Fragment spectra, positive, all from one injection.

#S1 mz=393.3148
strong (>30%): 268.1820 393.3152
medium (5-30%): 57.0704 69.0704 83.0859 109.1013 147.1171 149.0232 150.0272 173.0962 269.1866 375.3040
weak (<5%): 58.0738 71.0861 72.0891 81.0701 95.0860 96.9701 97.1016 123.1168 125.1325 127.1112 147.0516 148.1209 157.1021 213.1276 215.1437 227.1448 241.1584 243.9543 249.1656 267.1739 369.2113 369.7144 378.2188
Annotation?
Best ion formula, uncertain: C28H41O+. Another ion of the same compound would help confirm this. Estimated probability 0.60. Eluted at 1505 s.
Annotated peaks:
- m/z 57.0704 C4H9+
- m/z 69.0704 C5H9+
- m/z 71.0861 C5H11+
- m/z 81.0701 C6H9+
- m/z 83.0859 C6H11+
- m/z 95.0860 C7H11+
- m/z 97.1016 C7H13+
- m/z 109.1013 C8H13+
- m/z 123.1168 C9H15+
- m/z 125.1325 C9H17+
- m/z 127.1112 C8H15O+
- m/z 147.1171 C11H15+
- m/z 157.1021 C12H13+
- m/z 173.0962 C12H13O+
- m/z 213.1276 C15H17O+ loss of C13H24
- m/z 215.1437 C15H19O+ loss of C13H22
- m/z 241.1584 C17H21O+ loss of C11H20
- m/z 267.1739 C19H23O+ loss of C9H18
- m/z 268.1820 C19H24O+•
- m/z 375.3040 C28H39+ loss of H2O
- m/z 393.3152 C28H41O+ (precursor)

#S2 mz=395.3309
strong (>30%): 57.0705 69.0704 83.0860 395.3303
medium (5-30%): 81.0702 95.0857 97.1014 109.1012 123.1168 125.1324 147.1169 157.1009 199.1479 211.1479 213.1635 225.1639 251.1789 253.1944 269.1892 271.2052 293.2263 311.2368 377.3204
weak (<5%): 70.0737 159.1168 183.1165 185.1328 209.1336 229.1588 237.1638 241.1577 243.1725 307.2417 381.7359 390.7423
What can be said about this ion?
The ion is C28H43O+. Likely class: Steroids and steroid derivatives. Estimated probability 1.00. Eluted at 1508 s.
Annotated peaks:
- m/z 57.0705 C4H9+
- m/z 69.0704 C5H9+
- m/z 81.0702 C6H9+
- m/z 83.0860 C6H11+
- m/z 95.0857 C7H11+
- m/z 97.1014 C7H13+
- m/z 109.1012 C8H13+
- m/z 123.1168 C9H15+
- m/z 125.1324 C9H17+
- m/z 147.1169 C11H15+
- m/z 157.1009 C12H13+
- m/z 159.1168 C12H15+
- m/z 185.1328 C14H17+
- m/z 199.1479 C15H19+ loss of C13H24O
- m/z 211.1479 C16H19+ loss of C12H24O
- m/z 213.1635 C16H21+ loss of C12H22O
- m/z 225.1639 C17H21+ loss of C11H22O
- m/z 229.1588 C16H21O+ loss of C12H22
- m/z 237.1638 C18H21+ loss of C10H22O
- m/z 251.1789 C19H23+ loss of C9H20O
- m/z 271.2052 C19H27O+ loss of C9H16
- m/z 293.2263 C22H29+ loss of C6H14O
- m/z 311.2368 C22H31O+ loss of C6H12
- m/z 377.3204 C28H41+ loss of H2O
- m/z 395.3303 C28H43O+ (precursor)

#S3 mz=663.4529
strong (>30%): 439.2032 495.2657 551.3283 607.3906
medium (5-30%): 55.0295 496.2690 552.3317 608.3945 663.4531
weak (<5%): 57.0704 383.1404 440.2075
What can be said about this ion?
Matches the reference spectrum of Tris(2,4-di-tert-butylphenyl)phosphate. Formula C42H63O4P, ion [M+H]+, structure CC(C)(C)c1ccc(OP(=O)(Oc2ccc(C(C)(C)C)cc2C(C)(C)C)Oc2ccc(C(C)(C)C)cc2C(C)(C)C)c(C(C)(C)C)c1. Eluted at 1508 s.
Annotated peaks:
- m/z 383.1404 C22H24O4P+
- m/z 439.2032 C26H32O4P+
- m/z 495.2657 C30H40O4P+ loss of C12H24
- m/z 551.3283 C34H48O4P+ loss of C8H16
- m/z 607.3906 C38H56O4P+ loss of C4H8
- m/z 663.4531 C42H64O4P+ (precursor)

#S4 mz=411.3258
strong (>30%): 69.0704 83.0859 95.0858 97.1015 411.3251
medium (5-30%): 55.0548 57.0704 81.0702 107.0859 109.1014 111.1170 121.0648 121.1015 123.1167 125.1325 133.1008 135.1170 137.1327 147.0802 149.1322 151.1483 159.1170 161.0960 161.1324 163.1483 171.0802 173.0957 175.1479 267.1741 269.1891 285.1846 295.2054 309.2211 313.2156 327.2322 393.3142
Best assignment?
The ion is C28H43O2+. Estimated probability 0.99. Eluted at 1514 s.
Annotated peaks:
- m/z 55.0548 C4H7+
- m/z 57.0704 C4H9+
- m/z 69.0704 C5H9+
- m/z 81.0702 C6H9+
- m/z 83.0859 C6H11+
- m/z 95.0858 C7H11+
- m/z 97.1015 C7H13+
- m/z 107.0859 C8H11+
- m/z 109.1014 C8H13+
- m/z 111.1170 C8H15+
- m/z 121.0648 C8H9O+
- m/z 121.1015 C9H13+
- m/z 123.1167 C9H15+
- m/z 125.1325 C9H17+
- m/z 133.1008 C10H13+
- m/z 135.1170 C10H15+
- m/z 137.1327 C10H17+
- m/z 147.0802 C10H11O+
- m/z 149.1322 C11H17+
- m/z 151.1483 C11H19+
- m/z 159.1170 C12H15+
- m/z 161.0960 C11H13O+
- m/z 161.1324 C12H17+
- m/z 163.1483 C12H19+
- m/z 171.0802 C12H11O+
- m/z 173.0957 C12H13O+
- m/z 175.1479 C13H19+
- m/z 267.1741 C19H23O+ loss of C9H20O
- m/z 285.1846 C19H25O2+ loss of C9H18
- m/z 295.2054 C21H27O+ loss of C7H16O
- m/z 309.2211 C22H29O+ loss of C6H14O
- m/z 313.2156 C21H29O2+ loss of C7H14
- m/z 327.2322 C22H31O2+ loss of C6H12
- m/z 411.3251 C28H43O2+ (precursor)

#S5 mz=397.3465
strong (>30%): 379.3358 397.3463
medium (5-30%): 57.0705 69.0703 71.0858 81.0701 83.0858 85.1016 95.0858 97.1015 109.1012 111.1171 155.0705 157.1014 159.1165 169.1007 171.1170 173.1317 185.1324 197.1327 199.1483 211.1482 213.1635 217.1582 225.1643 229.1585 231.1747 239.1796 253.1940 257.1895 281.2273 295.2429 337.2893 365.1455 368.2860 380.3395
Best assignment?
The ion is C28H45O+. Likely class: Steroids and steroid derivatives. Estimated probability 1.00. Eluted at 1536 s.
Annotated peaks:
- m/z 57.0705 C4H9+
- m/z 69.0703 C5H9+
- m/z 71.0858 C5H11+
- m/z 81.0701 C6H9+
- m/z 83.0858 C6H11+
- m/z 85.1016 C6H13+
- m/z 95.0858 C7H11+
- m/z 97.1015 C7H13+
- m/z 109.1012 C8H13+
- m/z 111.1171 C8H15+
- m/z 157.1014 C12H13+
- m/z 159.1165 C12H15+
- m/z 169.1007 C13H13+
- m/z 171.1170 C13H15+
- m/z 185.1324 C14H17+
- m/z 197.1327 C15H17+
- m/z 199.1483 C15H19+ loss of C13H26O
- m/z 211.1482 C16H19+ loss of C12H26O
- m/z 213.1635 C16H21+ loss of C12H24O
- m/z 217.1582 C15H21O+ loss of C13H24
- m/z 225.1643 C17H21+ loss of C11H24O
- m/z 229.1585 C16H21O+ loss of C12H24
- m/z 231.1747 C16H23O+ loss of C12H22
- m/z 239.1796 C18H23+ loss of C10H22O
- m/z 257.1895 C18H25O+ loss of C10H20
- m/z 281.2273 C21H29+ loss of C7H16O
- m/z 295.2429 C22H31+ loss of C6H14O
- m/z 337.2893 C25H37+ loss of C3H8O
- m/z 379.3358 C28H43+ loss of H2O
- m/z 397.3463 C28H45O+ (precursor)

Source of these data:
Organism: Pavona decussata
Mass spectrometer: ThermoTM Q-ExactiveTM mass spectrometer
Preparation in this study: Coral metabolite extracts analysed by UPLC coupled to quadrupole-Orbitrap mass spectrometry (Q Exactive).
Material: coral
Project: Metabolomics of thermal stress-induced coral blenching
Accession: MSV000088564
